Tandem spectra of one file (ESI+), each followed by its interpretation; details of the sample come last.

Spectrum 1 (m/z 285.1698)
55.0552 / 16 C4H7+, 57.0344 / 21 C3H5O+, 67.0551 / 31 C5H7+, 69.0707 / 18 C5H9+, 71.0500 / 5 C4H7O+, 79.0550 / 15 C6H7+, 81.0706 / 100 C6H9+, 83.0500 / 8 C5H7O+, 83.0863 / 11 C6H11+, 85.0654 / 6 C5H9O+, 91.0548 / 23 C7H7+ loss of C8H18O5, 93.0704 / 12 C7H9+ loss of C8H16O5, 95.0861 / 21 C7H11+ loss of C8H14O5, 97.0654 / 7 C6H9O+ loss of C9H16O4, 99.0810 / 3, 105.0704 / 35 C8H9+ loss of C7H16O5, 107.0861 / 10 C8H11+ loss of C7H14O5, 109.0652 / 5 C7H9O+ loss of C8H16O4, 119.0859 / 27 C9H11+ loss of C6H14O5, 121.1015 / 18 C9H13+ loss of C6H12O5, 123.0806 / 5 C8H11O+ loss of C7H14O4, 123.1171 / 30 C9H15+ loss of C6H10O5, 133.1014 / 4, 147.1170 / 71 C11H15+ loss of C4H10O5, 157.1012 / 4, 165.1276 / 35 C11H17O+ loss of C4H8O4, 229.1438 / 4, 285.1698 / 39 C15H25O5+ (precursor)
What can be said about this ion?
Ion formula C15H25O5+; adduct and structure open. Collision energy 27.5.

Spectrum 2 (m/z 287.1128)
57.0345 / 11 C3H5O+, 65.0395 / 11 C5H5+, 68.9979 / 11 C3HO2+, 69.0344 / 14 C4H5O+, 79.0551 / 22 C6H7+, 93.0342 / 16 C6H5O+ loss of C7H14O6, 107.0497 / 32 C7H7O+ loss of C6H12O6, 110.0368 / 23 C6H6O2+•, 111.0446 / 23 C6H7O2+ loss of C7H12O5, 121.0288 / 31 C7H5O2+ loss of C6H14O5, 121.0653 / 12 C8H9O+ loss of C5H10O6, 125.0601 / 100 C7H9O2+ loss of C6H10O5, 133.0287 / 15 C8H5O2+ loss of C5H14O5, 135.0443 / 27 C8H7O2+ loss of C5H12O5, 137.0237 / 15 C7H5O3+ loss of C6H14O4, 149.0600 / 24 C9H9O2+ loss of C4H10O5, 151.0393 / 84 C8H7O3+ loss of C5H12O4, 153.0183 / 43 C7H5O4+ loss of C6H14O3, 163.0393 / 12, 165.0186 / 16, 165.0550 / 31 C9H9O3+ loss of C4H10O4, 167.0706 / 23 C9H11O3+ loss of C4H8O4, 177.0550 / 38 C10H9O3+ loss of C3H10O4, 180.0420 / 11 C9H8O4+•, 195.0656 / 21 C10H11O4+ loss of C3H8O3, 213.0550 / 22, 241.0495 / 11, 287.1101 / 35 C13H19O7+ (precursor)
What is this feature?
Ion C13H19O7+, likely [M+H]+ of C13H18O7; structure open. Collision energy 27.5.

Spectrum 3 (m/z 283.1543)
55.0552 / 39 C4H7+, 59.0501 / 25, 67.0551 / 32 C5H7+, 69.0707 / 21 C5H9+, 79.0550 / 26 C6H7+, 81.0706 / 31 C6H9+, 83.0498 / 54 C5H7O+, 91.0547 / 29 C7H7+ loss of C8H16O5, 93.0706 / 38 C7H9+ loss of C8H14O5, 95.0862 / 43 C7H11+ loss of C8H12O5, 101.0602 / 32 C5H9O2+ loss of C10H14O3, 105.0704 / 35 C8H9+ loss of C7H14O5, 107.0498 / 22 C7H7O+ loss of C8H16O4, 107.0861 / 40 C8H11+ loss of C7H12O5, 109.1015 / 20, 119.0859 / 30 C9H11+ loss of C6H12O5, 123.0809 / 32 C8H11O+ loss of C7H12O4, 133.1015 / 33 C10H13+ loss of C5H10O5, 135.0807 / 23 C9H11O+ loss of C6H12O4, 143.0859 / 27 C11H11+ loss of C4H12O5, 161.0963 / 44 C11H13O+ loss of C4H10O4, 179.1069 / 35 C11H15O2+ loss of C4H8O3, 189.0911 / 41 C12H13O2+ loss of C3H10O3, 207.1017 / 100 C12H15O3+ loss of C3H8O2, 219.1377 / 24 C14H19O2+ loss of CH2O2 + H2O, 247.1339 / 27 C15H19O3+ loss of 2 H2O, 265.1437 / 27 C15H21O4+ loss of H2O, 283.1552 / 20 C15H23O5+ (precursor)
Best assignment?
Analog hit: Dihydroartemisinin | CC1CCC2C(C)C(O)OC3OC4(C)CCC1C32OO4 | [M+H-H2O]+ | delta +15.9949 | +O. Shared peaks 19, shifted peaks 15. Ion formula C15H23O5+. The link is tentative. Collision energy 27.5.

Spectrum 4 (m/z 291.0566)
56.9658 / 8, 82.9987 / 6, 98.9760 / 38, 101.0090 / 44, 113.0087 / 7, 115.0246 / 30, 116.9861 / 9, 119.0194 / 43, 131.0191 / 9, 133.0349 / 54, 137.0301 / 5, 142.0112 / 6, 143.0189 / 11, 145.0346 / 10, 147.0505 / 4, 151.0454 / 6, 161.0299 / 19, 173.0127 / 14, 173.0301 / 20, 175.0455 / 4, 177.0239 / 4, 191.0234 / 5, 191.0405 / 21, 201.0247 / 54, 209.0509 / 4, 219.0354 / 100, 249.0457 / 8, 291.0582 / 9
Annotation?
Not annotated. Collision energy 27.5.

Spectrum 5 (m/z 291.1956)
55.0552 / 29 C4H7+, 67.0551 / 36 C5H7+, 79.0550 / 50 C6H7+, 81.0706 / 54 C6H9+, 91.0549 / 47 C7H7+, 93.0704 / 39 C7H9+ loss of C11H18O3, 95.0499 / 20 C6H7O+ loss of C12H20O2, 95.0862 / 30 C7H11+ loss of C11H16O3, 105.0704 / 42 C8H9+ loss of C10H18O3, 107.0861 / 24 C8H11+ loss of C10H16O3, 109.0655 / 21 C7H9O+ loss of C11H18O2, 111.0808 / 43 C7H11O+ loss of C11H16O2, 117.0704 / 31 C9H9+ loss of C9H18O3, 119.0859 / 41 C9H11+ loss of C9H16O3, 121.0651 / 22 C8H9O+ loss of C10H18O2, 123.0808 / 34 C8H11O+ loss of C10H16O2, 131.0857 / 24 C10H11+ loss of C8H16O3, 135.0807 / 25 C9H11O+ loss of C9H16O2, 139.0392 / 23, 143.0857 / 17 C11H11+ loss of C7H16O3, 145.1013 / 32 C11H13+ loss of C7H14O3, 147.0806 / 23 C10H11O+ loss of C8H16O2, 151.0755 / 100, 161.0962 / 17 C11H13O+ loss of C7H14O2, 189.1272 / 24, 207.1383 / 62, 273.1850 / 40 C18H25O2+ loss of H2O, 291.1955 / 97 C18H27O3+ (precursor)
Best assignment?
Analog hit: FA 18:3;O2 | [M+H-H2O]+ | delta -2.0157 | -H2. 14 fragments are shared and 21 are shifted. Ion formula C18H27O3+. Treat the relationship as a lead only. Collision energy 27.5.

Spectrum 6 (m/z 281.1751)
55.0551 / 36 C4H7+, 57.0344 / 26 C3H5O+, 67.0551 / 87 C5H7+, 69.0707 / 20 C5H9+, 79.0550 / 100 C6H7+, 81.0343 / 16 C5H5O+, 81.0706 / 73 C6H9+, 83.0499 / 36 C5H7O+ loss of C11H18O3, 91.0549 / 77 C7H7+ loss of C9H18O4, 93.0705 / 68 C7H9+ loss of C9H16O4, 95.0497 / 32 C6H7O+ loss of C10H18O3, 95.0862 / 56 C7H11+ loss of C9H14O4, 105.0704 / 52 C8H9+ loss of C8H16O4, 107.0860 / 27 C8H11+ loss of C8H14O4, 109.0654 / 14 C7H9O+ loss of C9H16O3, 109.1016 / 11 C8H13+ loss of C8H12O4, 117.0701 / 12 C9H9+ loss of C7H16O4, 119.0859 / 37 C9H11+ loss of C7H14O4, 121.1016 / 11 C9H13+ loss of C7H12O4, 129.0702 / 17 C10H9+ loss of C6H16O4, 133.1014 / 18 C10H13+ loss of C6H12O4, 145.1014 / 14 C11H13+ loss of C5H12O4, 147.1171 / 35 C11H15+ loss of C5H10O4, 161.1327 / 15 C12H17+ loss of C4H8O4, 171.1171 / 29 C13H15+ loss of C3H10O4, 189.1281 / 11 C13H17O+ loss of C3H8O3, 207.1378 / 11 C13H19O2+ loss of C3H6O2, 281.1740 / 37 C16H25O4+ (precursor)
Best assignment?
Ion formula C16H25O4+; adduct and structure open. Collision energy 27.5.

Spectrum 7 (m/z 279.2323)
55.0552 / 9 C4H7+, 57.0709 / 5 C4H9+, 67.0552 / 99 C5H7+, 69.0708 / 10 C5H9+, 79.0550 / 14 C6H7+, 81.0707 / 100 C6H9+ loss of C12H22O2, 83.0863 / 4 C6H11+ loss of C12H20O2, 91.0548 / 5 C7H7+ loss of C11H24O2, 93.0706 / 13 C7H9+ loss of C11H22O2, 95.0862 / 79 C7H11+ loss of C11H20O2, 97.1018 / 3, 105.0706 / 4 C8H9+ loss of C10H22O2, 107.0862 / 10 C8H11+ loss of C10H20O2, 109.1017 / 43 C8H13+ loss of C10H18O2, 119.0859 / 4, 121.1016 / 7 C9H13+ loss of C9H18O2, 123.1173 / 24 C9H15+ loss of C9H16O2, 131.0861 / 4, 133.1014 / 4, 135.1173 / 5 C10H15+ loss of C8H16O2, 137.1328 / 8 C10H17+ loss of C8H14O2, 145.1015 / 3, 149.0237 / 20, 151.1483 / 4, 173.1332 / 4, 261.2223 / 4, 279.2323 / 36 C18H31O2+ (precursor)
Best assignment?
Ion formula C18H31O2+; adduct and structure open. Likely class: Fatty Acyls. Collision energy 27.5.

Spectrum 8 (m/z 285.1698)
55.0552 / 32 C4H7+, 57.0344 / 62 C3H5O+, 57.0709 / 20 C4H9+, 67.0551 / 53 C5H7+, 69.0708 / 20 C5H9+, 79.0550 / 46 C6H7+, 81.0342 / 90 C5H5O+, 81.0706 / 67 C6H9+, 83.0499 / 25 C5H7O+, 83.0863 / 41 C6H11+, 85.0291 / 88 C4H5O2+, 91.0549 / 56 C7H7+ loss of C8H18O5, 93.0705 / 31 C7H9+ loss of C8H16O5, 95.0498 / 43 C6H7O+ loss of C9H18O4, 95.0862 / 32 C7H11+ loss of C8H14O5, 105.0705 / 43 C8H9+ loss of C7H16O5, 111.0809 / 21 C7H11O+ loss of C8H14O4, 119.0859 / 37 C9H11+ loss of C6H14O5, 121.1016 / 19 C9H13+ loss of C6H12O5, 129.0702 / 20 C10H9+ loss of C5H16O5, 131.0858 / 21 C10H11+ loss of C5H14O5, 133.1013 / 20 C10H13+ loss of C5H12O5, 147.1169 / 37 C11H15+ loss of C4H10O5, 157.1015 / 23 C12H13+ loss of C3H12O5, 175.1119 / 33 C12H15O+ loss of C3H10O4, 193.1225 / 100 C12H17O2+ loss of C3H8O3, 211.1331 / 69 C12H19O3+ loss of C3H6O2, 285.1695 / 58 C15H25O5+ (precursor)
What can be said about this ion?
Ion C15H25O5+, likely [M+H]+ of C15H24O5; structure open. Likely class: Fatty Acyls. Collision energy 27.5.
Ranked candidates for C15H24O5 [M+H]+: O=C(CCCCCCCc1ccco1)OCC(O)CO (in silico), p=11%; CCC=CCC1C(=O)CCC1CC(=O)OCC(O)CO, p=10%; something else, p=79%

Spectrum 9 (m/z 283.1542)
55.0552 / 56 C4H7+, 59.0500 / 26 C3H7O+, 67.0552 / 37 C5H7+, 79.0549 / 25 C6H7+, 81.0707 / 24 C6H9+, 83.0499 / 98 C5H7O+, 91.0548 / 31 C7H7+ loss of C8H16O5, 93.0704 / 28 C7H9+ loss of C8H14O5, 95.0861 / 35 C7H11+ loss of C8H12O5, 101.0603 / 56 C5H9O2+ loss of C10H14O3, 105.0703 / 46 C8H9+ loss of C7H14O5, 107.0860 / 29 C8H11+ loss of C7H12O5, 109.1014 / 25 C8H13+ loss of C7H10O5, 119.0861 / 39 C9H11+ loss of C6H12O5, 125.0601 / 26 C7H9O2+ loss of C8H14O3, 131.0859 / 28 C10H11+ loss of C5H12O5, 133.1013 / 44 C10H13+ loss of C5H10O5, 161.0963 / 62 C11H13O+ loss of C4H10O4, 179.1070 / 47 C11H15O2+ loss of C4H8O3, 181.0501 / 50 C9H9O4+ loss of C6H14O, 189.0912 / 51 C12H13O2+ loss of C3H10O3, 207.1019 / 100 C12H15O3+ loss of C3H8O2, 219.1387 / 31 C14H19O2+ loss of CH2O2 + H2O, 225.1121 / 35 C12H17O4+ loss of C3H6O, 237.1486 / 42 C14H21O3+ loss of CH2O2, 253.1075 / 43 C13H17O5+ loss of C2H6, 265.1086 / 28, 283.1544 / 46 C15H23O5+ (precursor)
What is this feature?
Ion C15H23O5+, likely [M+H]+ of C15H22O5; structure open. Collision energy 27.5.
Ranked candidates for C15H22O5 [M+H]+: artemisinin, CC1CCC2C(C)C(=O)OC3OC4(C)CCC1C32OO4, p=14%; CC1COC2OC3(C)CCC4C(C)C(=O)CC1C24OO3, p=7%; CC1CCC2C(C)(C=O)OC3OC4(C)CCC1C32OO4, p=6%; CCC1C(=O)OC2OC3(C)CCC4CCCC1C42OO3, p=3%; something else, p=70%

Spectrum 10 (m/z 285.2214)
119.0858 / 5 C9H11+ loss of C11H18O, 133.1016 / 4 C10H13+ loss of C10H16O, 145.1015 / 5 C11H13+ loss of C9H16O, 147.1170 / 100 C11H15+ loss of C9H14O, 159.1169 / 3, 285.2213 / 21 C20H29O+ (precursor)
Which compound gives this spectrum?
Ion formula C20H29O+; adduct and structure open. Collision energy 27.5.

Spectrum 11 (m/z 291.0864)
95.0496 / 3 C6H7O+ loss of C9H8O5, 119.0495 / 5 C8H7O+ loss of C7H8O5, 123.0444 / 64 C7H7O2+ loss of C8H8O4, 139.0392 / 100 C7H7O3+ loss of C8H8O3, 143.0493 / 3 C10H7O+ loss of C5H8O5, 147.0443 / 22 C9H7O2+ loss of C6H8O4, 161.0599 / 9 C10H9O2+ loss of C5H6O4, 165.0549 / 13 C9H9O3+ loss of C6H6O3, 207.0656 / 7 C11H11O4+ loss of C4H4O2, 291.0869 / 5 C15H15O6+ (precursor)
What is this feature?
[M+H]+ of epicatechin (C15H14O6); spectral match. Oc1cc(O)c2c(c1)OC(c1ccc(O)c(O)c1)C(O)C2 Alternative with the same formula: 3`,4,4`,5,7-Pentahydroxyflavan (Oc1cc(O)c2c(c1)OC(c1ccc(O)c(O)c1)CC2O). Belongs to Flavonoids. Collision energy 27.5.

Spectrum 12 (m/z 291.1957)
55.0188 / 3 C3H3O+, 55.0552 / 9 C4H7+, 67.0551 / 5 C5H7+, 69.0708 / 3 C5H9+, 79.0551 / 9 C6H7+, 81.0707 / 8 C6H9+, 83.0863 / 4 C6H11+, 91.0549 / 9 C7H7+, 93.0706 / 7 C7H9+ loss of C11H18O3, 95.0498 / 3 C6H7O+ loss of C12H20O2, 95.0861 / 4 C7H11+ loss of C11H16O3, 97.1017 / 4 C7H13+ loss of C11H14O3, 105.0704 / 7 C8H9+ loss of C10H18O3, 107.0497 / 6 C7H7O+ loss of C11H20O2, 107.0861 / 4 C8H11+ loss of C10H16O3, 117.0706 / 2 C9H9+ loss of C9H18O3, 119.0494 / 2 C8H7O+ loss of C10H20O2, 119.0860 / 5 C9H11+ loss of C9H16O3, 121.0654 / 3 C8H9O+ loss of C10H18O2, 129.0703 / 2 C10H9+ loss of C8H18O3, 131.0858 / 5 C10H11+ loss of C8H16O3, 133.0652 / 4 C9H9O+ loss of C9H18O2, 135.0808 / 3 C9H11O+ loss of C9H16O2, 145.1015 / 3 C11H13+ loss of C7H14O3, 147.0805 / 3 C10H11O+ loss of C8H16O2, 249.1484 / 2 C15H21O3+ loss of C3H6, 273.1849 / 4 C18H25O2+ loss of H2O, 291.1958 / 100 C18H27O3+ (precursor)
What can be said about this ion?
Ion formula C18H27O3+; adduct and structure open. Collision energy 27.5.

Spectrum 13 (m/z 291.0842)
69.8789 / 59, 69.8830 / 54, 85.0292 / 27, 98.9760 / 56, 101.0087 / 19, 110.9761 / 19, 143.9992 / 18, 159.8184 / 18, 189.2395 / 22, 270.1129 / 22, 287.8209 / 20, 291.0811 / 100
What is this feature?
Unknown. Collision energy 27.5.

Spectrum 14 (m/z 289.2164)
55.0551 / 39 C4H7+, 59.0501 / 61 C3H7O+, 69.0706 / 16 C5H9+, 81.0704 / 16 C6H9+, 85.0655 / 100 C5H9O+, 91.0547 / 24 C7H7+ loss of C12H22O2, 93.0706 / 35 C7H9+ loss of C12H20O2, 95.0861 / 42 C7H11+ loss of C12H18O2, 99.0808 / 26 C6H11O+ loss of C13H18O, 105.0703 / 19 C8H9+ loss of C11H20O2, 107.0858 / 25 C8H11+ loss of C11H18O2, 109.1015 / 14 C8H13+ loss of C11H16O2, 119.0856 / 25 C9H11+ loss of C10H18O2, 121.1014 / 19 C9H13+ loss of C10H16O2, 125.0961 / 27 C8H13O+ loss of C11H16O, 131.0853 / 29 C10H11+ loss of C9H18O2, 133.1013 / 24 C10H13+ loss of C9H16O2, 143.0856 / 13 C11H11+ loss of C8H18O2, 145.1011 / 19 C11H13+ loss of C8H16O2, 147.1169 / 14 C11H15+ loss of C8H14O2, 157.1012 / 34 C12H13+ loss of C7H16O2, 159.1168 / 24 C12H15+ loss of C7H14O2, 173.1326 / 40 C13H17+ loss of C6H12O2, 183.1171 / 30, 197.1321 / 20, 239.1797 / 20 C18H23+ loss of CH6O2, 257.1898 / 15 C18H25O+ loss of CH4O, 289.2162 / 100 C19H29O2+ (precursor)
What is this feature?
Ion formula C19H29O2+; adduct and structure open. Collision energy 27.5.

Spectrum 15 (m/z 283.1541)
55.0551 / 44 C4H7+, 59.0500 / 24, 67.0550 / 20 C5H7+, 83.0498 / 80 C5H7O+, 91.0547 / 21 C7H7+ loss of C8H16O5, 93.0704 / 23 C7H9+ loss of C8H14O5, 95.0860 / 19 C7H11+ loss of C8H12O5, 101.0603 / 58 C5H9O2+ loss of C10H14O3, 105.0703 / 27 C8H9+ loss of C7H14O5, 107.0496 / 24 C7H7O+ loss of C8H16O4, 107.0859 / 31 C8H11+ loss of C7H12O5, 109.1016 / 22, 119.0859 / 35 C9H11+ loss of C6H12O5, 123.0807 / 25 C8H11O+ loss of C7H12O4, 125.0599 / 26 C7H9O2+ loss of C8H14O3, 133.1013 / 37 C10H13+ loss of C5H10O5, 135.0805 / 22 C9H11O+ loss of C6H12O4, 137.0599 / 23 C8H9O2+ loss of C7H14O3, 137.0962 / 23 C9H13O+ loss of C6H10O4, 143.0856 / 23 C11H11+ loss of C4H12O5, 161.0962 / 60 C11H13O+ loss of C4H10O4, 179.1067 / 38 C11H15O2+ loss of C4H8O3, 189.0913 / 41 C12H13O2+ loss of C3H10O3, 207.1017 / 100 C12H15O3+ loss of C3H8O2, 219.1381 / 20 C14H19O2+ loss of CH2O2 + H2O, 225.1120 / 25, 237.1485 / 41 C14H21O3+ loss of CH2O2, 283.1542 / 34 C15H23O5+ (precursor)
What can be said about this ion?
Level 3: related to the [M+H-H2O]+ ion of Dihydroartemisinin, CC1CCC2C(C)C(O)OC3OC4(C)CCC1C32OO4, with +O (+15.9949 Da). 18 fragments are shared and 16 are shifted. That gives C15H23O5+. The scaffold is a hypothesis. Collision energy 27.5.

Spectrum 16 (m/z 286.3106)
57.0708 / 12 C4H9+, 58.0661 / 2 C3H8N+, 62.0610 / 7 C2H8NO+, 71.0864 / 6 C5H11+, 85.1017 / 1, 156.1749 / 1, 174.1856 / 5 C10H24NO+ loss of C8H16, 212.2377 / 7 C14H30N+ loss of C4H10O, 230.2481 / 33 C14H32NO+ loss of C4H8, 286.3105 / 100 C18H40NO+ (precursor)
What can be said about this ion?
Ion C18H40NO+, likely [M+H]+ of C18H39NO; structure open. Likely class: Organonitrogen compounds. Collision energy 27.5.

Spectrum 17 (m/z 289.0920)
85.0291 / 4 C4H5O2+, 127.0393 / 100 C6H7O3+ loss of C6H10O5
Identity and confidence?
Ion formula C12H17O8+; adduct and structure open. Collision energy 27.5.

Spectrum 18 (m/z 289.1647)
67.0550 / 23 C5H7+, 79.0549 / 22 C6H7+, 81.0707 / 54 C6H9+, 93.0704 / 58 C7H9+ loss of C7H16O6, 95.0497 / 23 C6H7O+ loss of C8H18O5, 95.0862 / 55 C7H11+ loss of C7H14O6, 97.0654 / 36 C6H9O+ loss of C8H16O5, 99.0446 / 32 C5H7O2+ loss of C9H18O4, 105.0702 / 48 C8H9+ loss of C6H16O6, 107.0858 / 32 C8H11+ loss of C6H14O6, 109.0655 / 36 C7H9O+ loss of C7H16O5, 111.0808 / 21 C7H11O+ loss of C7H14O5, 119.0856 / 26 C9H11+ loss of C5H14O6, 121.0652 / 95 C8H9O+ loss of C6H16O5, 133.1014 / 25 C10H13+ loss of C4H12O6, 135.0443 / 30 C8H7O2+ loss of C6H18O4, 139.0755 / 20 C8H11O2+ loss of C6H14O4, 147.1169 / 54 C11H15+ loss of C3H10O6, 165.1278 / 20 C11H17O+ loss of C3H8O5, 169.1225 / 21 C10H17O2+ loss of C4H8O4, 175.1126 / 37 C12H15O+ loss of C2H10O5, 189.1273 / 23 C13H17O+ loss of CH8O5, 193.1227 / 32 C12H17O2+ loss of C2H8O4, 199.1117 / 28 C14H15O+ loss of H10O5, 211.1340 / 37 C12H19O3+ loss of C2H6O3, 217.1227 / 100 C14H17O2+ loss of H8O4, 235.1329 / 86 C14H19O3+ loss of 3 H2O, 253.1433 / 45 C14H21O4+ loss of 2 H2O
Best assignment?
Ion C14H25O6+, likely [M+H]+ of C14H24O6; structure open. Collision energy 27.5.
Ranked candidates for C14H24O6 [M+H]+: 3,10-dihydroxy-4,9-dimethyldodec-6-enedioic acid, CC(CC=CCC(C)C(O)CC(=O)O)C(O)CC(=O)O, p=30%; something else, p=70%

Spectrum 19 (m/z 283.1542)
55.0551 / 41 C4H7+, 67.0551 / 65 C5H7+, 79.0550 / 60 C6H7+, 81.0706 / 61 C6H9+, 83.0499 / 100 C5H7O+, 91.0549 / 70 C7H7+ loss of C8H16O5, 93.0705 / 90 C7H9+ loss of C8H14O5, 95.0497 / 42 C6H7O+ loss of C9H16O4, 95.0861 / 54 C7H11+ loss of C8H12O5, 105.0704 / 84 C8H9+ loss of C7H14O5, 107.0861 / 58 C8H11+ loss of C7H12O5, 109.0652 / 43 C7H9O+ loss of C8H14O4, 119.0859 / 56 C9H11+ loss of C6H12O5, 123.0807 / 49 C8H11O+ loss of C7H12O4, 131.0858 / 72 C10H11+ loss of C5H12O5, 133.1013 / 42 C10H13+ loss of C5H10O5, 135.0809 / 39 C9H11O+ loss of C6H12O4, 143.0855 / 38 C11H11+ loss of C4H12O5, 149.0961 / 54 C10H13O+ loss of C5H10O4, 159.0808 / 32, 161.0962 / 53 C11H13O+ loss of C4H10O4, 177.0912 / 49 C11H13O2+ loss of C4H10O3, 189.1271 / 43 C13H17O+ loss of C2H6O4, 201.1280 / 39 C14H17O+ loss of CH6O4, 207.1017 / 50 C12H15O3+ loss of C3H8O2, 219.1381 / 42 C14H19O2+ loss of CH2O2 + H2O, 247.1331 / 43 C15H19O3+ loss of 2 H2O, 265.1442 / 43 C15H21O4+ loss of H2O
Which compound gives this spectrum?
Ion formula C15H23O5+; adduct and structure open. Collision energy 27.5.

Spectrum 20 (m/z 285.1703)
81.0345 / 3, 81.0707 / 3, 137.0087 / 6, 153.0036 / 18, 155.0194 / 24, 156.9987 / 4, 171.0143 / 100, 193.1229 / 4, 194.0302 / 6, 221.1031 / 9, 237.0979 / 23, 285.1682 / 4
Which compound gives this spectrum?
No annotation. Collision energy 27.5.

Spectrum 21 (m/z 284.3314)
55.0549 / 1 C4H7+, 57.0345 / 1, 57.0708 / 5 C4H9+, 58.0660 / 2 C3H8N+, 60.0817 / 22 C3H10N+, 67.0549 / 1, 69.0707 / 1, 81.0340 / 1, 81.0705 / 1, 85.0290 / 1, 85.1016 / 1 C6H13+ loss of C13H29N, 105.0704 / 1, 121.1009 / 1, 193.1230 / 1, 211.1334 / 1, 284.3312 / 100 C19H42N+ (precursor)
Best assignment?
Ion C19H42N+, likely [M]+ of C19H42N; structure open. Likely class: Organonitrogen compounds. Collision energy 27.5.
Ranked candidates for C19H42N [M]+: cetrimonium, CCCCCCCCCCCCCCCC[N+](C)(C)C, p=17%; something else, p=83%

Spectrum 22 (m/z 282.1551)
56.9657 / 17, 57.0343 / 8 C3H5O+, 61.0293 / 10 C2H5O2+, 69.0344 / 22 C4H5O+, 70.0347 / 8, 71.0136 / 7 C3H3O2+, 72.0816 / 6, 73.0292 / 6 C3H5O2+, 81.0342 / 7 C5H5O+, 85.0291 / 100 C4H5O2+ loss of C7H19NO5, 85.0656 / 19 C5H9O+ loss of C6H15NO6, 87.0450 / 5 C4H7O2+ loss of C7H17NO5, 97.0290 / 26 C5H5O2+ loss of C6H19NO5, 98.9759 / 52, 99.9793 / 5, 109.0286 / 8 C6H5O2+ loss of C5H19NO5, 110.9759 / 9, 116.9863 / 12, 127.0393 / 20 C6H7O3+ loss of C5H17NO4, 145.0497 / 36 C6H9O4+ loss of C5H15NO3, 158.9966 / 5, 163.0604 / 10 C6H11O5+ loss of C5H13NO2, 179.0231 / 6, 219.0175 / 7, 223.0543 / 5, 237.0289 / 5, 239.0438 / 6, 240.0474 / 9
Identity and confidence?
Ion C11H24NO7+, likely [M+NH4]+ of C11H20O7; structure open. Collision energy 27.5.

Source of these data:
Source given for the study: Euonymus alatus
Instrument: Q Exactive
Dataset: Reference metabolome of Euonymus alatus, several tissues, redundant spectra removed
